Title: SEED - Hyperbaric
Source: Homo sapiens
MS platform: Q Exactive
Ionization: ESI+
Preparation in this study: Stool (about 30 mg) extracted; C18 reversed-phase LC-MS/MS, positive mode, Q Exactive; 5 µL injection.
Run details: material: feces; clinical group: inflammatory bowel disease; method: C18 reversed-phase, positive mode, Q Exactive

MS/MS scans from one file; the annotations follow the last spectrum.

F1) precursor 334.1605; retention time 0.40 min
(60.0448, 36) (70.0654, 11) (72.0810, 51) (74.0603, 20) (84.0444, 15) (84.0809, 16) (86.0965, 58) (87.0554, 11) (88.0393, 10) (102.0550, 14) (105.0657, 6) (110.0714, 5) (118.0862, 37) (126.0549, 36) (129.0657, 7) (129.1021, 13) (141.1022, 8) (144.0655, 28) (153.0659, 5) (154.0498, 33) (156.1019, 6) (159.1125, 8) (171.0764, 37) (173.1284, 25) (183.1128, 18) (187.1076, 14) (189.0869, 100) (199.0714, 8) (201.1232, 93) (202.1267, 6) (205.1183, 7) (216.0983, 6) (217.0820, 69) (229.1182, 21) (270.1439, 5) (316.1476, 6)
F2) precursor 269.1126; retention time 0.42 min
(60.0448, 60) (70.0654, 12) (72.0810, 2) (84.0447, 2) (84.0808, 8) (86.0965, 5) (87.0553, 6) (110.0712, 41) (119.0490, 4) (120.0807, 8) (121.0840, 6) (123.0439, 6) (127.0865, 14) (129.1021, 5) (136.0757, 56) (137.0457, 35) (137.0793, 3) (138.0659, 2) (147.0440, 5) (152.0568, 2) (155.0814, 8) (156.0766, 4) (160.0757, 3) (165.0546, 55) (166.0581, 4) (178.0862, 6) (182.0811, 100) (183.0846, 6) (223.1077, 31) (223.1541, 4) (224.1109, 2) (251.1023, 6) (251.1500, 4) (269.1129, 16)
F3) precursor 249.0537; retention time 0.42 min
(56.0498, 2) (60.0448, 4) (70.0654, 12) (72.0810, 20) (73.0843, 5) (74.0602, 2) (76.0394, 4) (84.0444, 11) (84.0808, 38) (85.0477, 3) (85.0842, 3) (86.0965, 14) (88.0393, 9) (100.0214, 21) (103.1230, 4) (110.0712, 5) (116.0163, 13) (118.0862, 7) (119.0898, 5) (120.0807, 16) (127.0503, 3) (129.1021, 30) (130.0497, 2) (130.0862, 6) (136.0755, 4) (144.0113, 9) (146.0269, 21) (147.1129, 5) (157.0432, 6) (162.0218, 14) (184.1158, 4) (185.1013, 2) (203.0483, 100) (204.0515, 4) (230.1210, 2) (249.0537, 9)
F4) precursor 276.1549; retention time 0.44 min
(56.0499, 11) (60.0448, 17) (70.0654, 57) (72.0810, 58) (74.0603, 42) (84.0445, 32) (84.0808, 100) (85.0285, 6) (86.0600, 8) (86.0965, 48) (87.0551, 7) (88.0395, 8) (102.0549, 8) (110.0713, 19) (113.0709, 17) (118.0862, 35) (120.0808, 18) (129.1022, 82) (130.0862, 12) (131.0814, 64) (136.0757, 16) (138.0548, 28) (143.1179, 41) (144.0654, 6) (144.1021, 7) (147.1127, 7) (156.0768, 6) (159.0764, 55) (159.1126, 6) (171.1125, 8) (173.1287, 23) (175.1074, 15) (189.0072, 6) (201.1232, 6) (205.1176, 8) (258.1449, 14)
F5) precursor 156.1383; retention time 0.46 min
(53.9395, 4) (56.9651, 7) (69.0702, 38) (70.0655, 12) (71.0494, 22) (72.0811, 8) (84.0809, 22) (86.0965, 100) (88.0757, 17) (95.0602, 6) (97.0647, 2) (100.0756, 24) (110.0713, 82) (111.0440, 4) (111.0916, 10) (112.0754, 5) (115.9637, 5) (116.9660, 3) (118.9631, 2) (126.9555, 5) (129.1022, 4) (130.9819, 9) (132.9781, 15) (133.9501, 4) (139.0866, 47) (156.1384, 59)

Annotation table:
F1 (334.1605): Ion C13H24N3O7+, likely [M+H]+ of C13H23N3O7; structure open.
Candidates for C13H23N3O7 [M+H]+, with the chance of each: Ser-Glu-Val, CC(C)C(NC(=O)C(CCC(=O)O)NC(=O)C(N)CO)C(=O)O 0.11 | Glu-Val-Ser, CC(C)C(NC(=O)C(N)CCC(=O)O)C(=O)NC(CO)C(=O)O 0.03 | other 0.86
F2 (269.1126): Tentative: Ser-Tyr (C12H16N2O5, [M+H]+), O=C(O)C(Cc1ccc(O)cc1)NC(=O)C(N)CO, or a close isomer.
F3 (249.0537): Fragments: 203.0483 C7H11N2O3S+, 146.0269 C5H8NO2S+, 129.1021 C6H13N2O+, 84.0808 C5H10N+. Ion C8H13N2O5S+, likely [M+H]+ of C8H12N2O5S; structure open. Estimated probability 0.92.
Candidates for C8H12N2O5S [M+H]+, with the chance of each: CC1(C(=O)O)NC(C(=O)NCC(=O)O)CS1 (in silico) 0.11 | O=C(O)CNC(=O)C1CSCC(C(=O)O)N1 (in silico) 0.08 | other 0.81
F4 (276.1549): Ion C11H22N3O5+, likely [M+H]+ of C11H21N3O5; structure open.
F5 (156.1383): Ion formula C9H18NO+; adduct and structure open.
Candidates, with the chance of each: N-pent-4-enylbutanamide, C=CCCCNC(=O)CCC as [M+H]+ 0.31 | N-(4-hydroxypentyl)butanamide, CCCC(=O)NCCCC(C)O as [M+H-H2O]+ 0.08 | other 0.61
